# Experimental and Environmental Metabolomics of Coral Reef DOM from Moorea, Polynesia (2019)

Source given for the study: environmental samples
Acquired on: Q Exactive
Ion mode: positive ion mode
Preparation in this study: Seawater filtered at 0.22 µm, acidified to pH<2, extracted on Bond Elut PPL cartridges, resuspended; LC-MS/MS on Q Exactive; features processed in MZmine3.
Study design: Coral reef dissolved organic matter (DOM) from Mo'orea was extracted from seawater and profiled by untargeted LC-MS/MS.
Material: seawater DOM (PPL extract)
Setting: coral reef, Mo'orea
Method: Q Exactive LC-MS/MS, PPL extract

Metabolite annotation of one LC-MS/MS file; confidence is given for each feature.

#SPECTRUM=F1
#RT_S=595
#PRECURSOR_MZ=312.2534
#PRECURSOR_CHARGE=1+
168.1385=100 [C10H18NO+ (loss of C8H16O2)]
186.1490=88 [C10H20NO2+ (loss of C8H14O)]
277.2164=19 [C18H29O2+ (loss of H2O + NH3)]
161.1327=11 [C12H17+ (loss of C6H17NO3)]
154.1227=11 [C9H16NO+ (loss of C9H18O2)]
259.2061=11 [C18H27O+ (loss of 2 H2O + NH3)]
81.0701=10 [C6H9+]
123.1169=10 [C9H15+ (loss of C9H19NO3)]
109.1013=10 [C8H13+]
95.0856=9 [C7H11+]
107.0856=8 [C8H11+]
133.1012=8 [C10H13+ (loss of C8H21NO3)]
172.1333=7 [C9H18NO2+ (loss of C9H16O)]
121.1012=6 [C9H13+ (loss of C9H21NO3)]
119.0857=5 [C9H11+ (loss of C9H23NO3)]
295.2263=5 [C18H31O3+ (loss of NH3)]
105.0700=5 [C8H9+]
93.0700=5 [C7H9+]
294.2435=5 [C18H32NO2+ (loss of H2O)]
140.1070=4
137.0962=4 [C9H13O+ (loss of C9H21NO2)]
277.1806=4
151.1118=4 [C10H15O+ (loss of C8H19NO2)]
147.1169=4 [C11H15+ (loss of C7H19NO3)]
131.0855=4
112.0758=4
295.1903=4
91.0542=3
249.1853=3
241.1956=3
217.1953=3
135.1169=3
130.0864=3
158.1180=3
159.1171=3
175.1482=3
Ion formula C18H34NO3+; adduct and structure open. Estimated probability 0.99.

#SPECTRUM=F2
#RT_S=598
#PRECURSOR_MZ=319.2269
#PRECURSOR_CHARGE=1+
261.1851=100 [C17H25O2+ (loss of C3H6O)]
301.2165=31 [C20H29O2+ (loss of H2O)]
319.2242=30 [C20H31O3+ precursor]
233.1538=28 [C15H21O2+ (loss of C5H10O)]
107.0856=22 [C8H11+]
109.1012=19 [C8H13+]
121.1012=16 [C9H13+ (loss of C11H18O3)]
151.1118=15 [C10H15O+ (loss of C10H16O2)]
95.0856=15 [C7H11+]
81.0700=14 [C6H9+]
283.2059=13 [C20H27O+ (loss of 2 H2O)]
119.0856=13 [C9H11+]
147.1169=13 [C11H15+ (loss of C9H16O3)]
93.0699=11 [C7H9+]
97.0648=11 [C6H9O+]
149.0963=11 [C10H13O+ (loss of C10H18O2)]
273.2216=10 [C19H29O+ (loss of CH2O2)]
145.1013=10 [C11H13+ (loss of C9H18O3)]
133.1012=10 [C10H13+ (loss of C10H18O3)]
125.0963=10 [C8H13O+ (loss of C12H18O2)]
255.2102=10 [C19H27+ (loss of CH2O2 + H2O)]
159.1168=9 [C12H15+ (loss of C8H16O3)]
123.1169=9 [C9H15+ (loss of C11H16O3)]
135.1168=9 [C10H15+ (loss of C10H16O3)]
105.0700=9 [C8H9+]
185.1326=8 [C14H17+ (loss of C6H14O3)]
161.0599=8 [C10H9O2+ (loss of C10H22O)]
171.1169=8 [C13H15+ (loss of C7H16O3)]
133.0649=8 [C9H9O+ (loss of C11H22O2)]
131.0856=8 [C10H11+ (loss of C10H20O3)]
113.0597=8 [C6H9O2+]
173.1326=8 [C13H17+ (loss of C7H14O3)]
243.1750=8 [C17H23O+ (loss of C3H8O2)]
199.1485=8 [C15H19+ (loss of C5H12O3)]
157.1010=7 [C12H13+ (loss of C8H18O3)]
301.1801=7
Ion formula C20H31O3+; adduct and structure open. Possibly formed in the source. Estimated probability 1.00.

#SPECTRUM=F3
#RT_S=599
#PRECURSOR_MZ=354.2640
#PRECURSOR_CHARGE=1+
186.1490=100 [C10H20NO2+ (loss of C10H16O2)]
139.0156=65
322.2379=53 [C19H32NO3+ (loss of CH4O)]
154.1227=50 [C9H16NO+]
290.2117=50 [C18H28NO2+ (loss of C2H8O2)]
197.0574=42
109.1012=24 [C8H13+]
273.2212=21 [C19H29O+ (loss of CH7NO3)]
95.0856=18 [C7H11+]
121.1012=18 [C9H13+]
273.1852=16 [C18H25O2+ (loss of C2H11NO2)]
81.0701=14 [C6H9+]
91.0543=14 [C7H7+]
319.2265=14 [C20H31O3+ (loss of H2O + NH3)]
103.0754=13 [C5H11O2+]
305.2111=13 [C19H29O3+ (loss of CH7NO)]
93.0700=13 [C7H9+]
147.1169=13 [C11H15+]
107.0856=13 [C8H11+]
291.2318=12 [C19H31O2+ (loss of CH5NO2)]
172.1333=11 [C9H18NO2+ (loss of C11H18O2)]
277.2163=10 [C18H29O2+ (loss of C2H7NO2)]
126.0915=10
255.1743=10 [C18H23O+ (loss of C2H13NO3)]
144.1020=10
135.1169=10 [C10H15+]
133.1012=10 [C10H13+]
119.0856=9 [C9H11+]
301.2163=9 [C20H29O2+ (loss of 2 H2O + NH3)]
287.1998=9 [C19H27O2+ (loss of CH9NO2)]
98.9842=8
182.1542=8 [C11H20NO+ (loss of C9H16O3)]
149.1327=8 [C11H17+]
245.2269=7 [C18H29+ (loss of C2H7NO4)]
272.2012=7 [C18H26NO+ (loss of C2H10O3)]
241.1712=7
Ion formula C20H36NO4+; adduct and structure open. Estimated probability 0.97.

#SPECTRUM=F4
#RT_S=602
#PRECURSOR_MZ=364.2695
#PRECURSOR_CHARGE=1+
125.0961=100 [C8H13O+]
149.0598=15 [C9H9O2+]
111.0441=14 [C6H7O2+]
129.0546=13 [C6H9O3+]
95.0856=12 [C7H11+]
81.0701=12 [C6H9+]
283.1896=10 [C16H27O4+ (loss of C2H11NO2)]
293.2114=10 [C18H29O3+ (loss of H9NO3)]
163.1329=9 [C8H19O3+]
107.0856=7 [C8H11+]
93.0700=7 [C7H9+]
101.0598=6 [C5H9O2+]
151.1119=6 [C10H15O+]
147.0654=5 [C6H11O4+]
133.1011=5 [C10H13+]
300.2168=4 [C16H30NO4+ (loss of C2H8O2)]
275.2008=4 [C18H27O2+ (loss of H11NO4)]
109.1011=4 [C8H13+]
137.1326=4
105.0336=4
251.1640=4
159.1169=3
265.1798=3
121.1012=3
119.0856=3
301.2179=3
346.2423=3
135.1166=3
99.0804=3
177.1273=3
153.0910=2
154.1226=2
143.0708=2
297.2063=2
85.0650=2
105.0699=2
Likely formula C18H34O6 ([M+NH4]+, ion C18H38NO6+). Estimated probability 0.97.

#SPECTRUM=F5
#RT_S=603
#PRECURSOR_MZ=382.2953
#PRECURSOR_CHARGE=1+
350.2691=100 [C21H36NO3+ (loss of CH4O)]
332.2584=85 [C21H34NO2+ (loss of CH6O2)]
172.1332=66 [C9H18NO2+]
154.1226=58 [C9H16NO+]
167.1067=42 [C10H15O2+]
203.0833=39
107.0855=35 [C8H11+]
149.0961=32 [C10H13O+]
382.2961=23 [C22H40NO4+ precursor]
314.2480=23 [C21H32NO+ (loss of CH8O3)]
315.2318=19 [C21H31O2+ (loss of CH9NO2)]
149.0598=17 [C9H9O2+]
131.0856=16 [C10H11+]
109.1012=14 [C8H13+]
199.1328=12 [C11H19O3+ (loss of C11H21NO)]
121.1012=12 [C9H13+]
95.0855=11 [C7H11+]
163.1330=10 [C8H19O3+]
81.0700=10 [C6H9+]
93.0699=8 [C7H9+]
119.0856=8 [C9H11+]
297.2212=7 [C21H29O+ (loss of CH11NO3)]
105.0699=7 [C8H9+]
109.0648=7 [C7H9O+]
79.0544=7 [C6H7+]
186.1489=7 [C10H20NO2+ (loss of C12H20O2)]
185.0727=7
91.0542=5 [C7H7+]
133.1011=5 [C10H13+]
85.0649=5 [C5H9O+]
135.1167=5 [C10H15+]
137.0960=5 [C9H13O+]
145.1012=5 [C11H13+]
159.1168=4 [C12H15+]
185.1326=4
173.1325=4
Ion formula C22H40NO4+; adduct and structure open. Estimated probability 0.97.
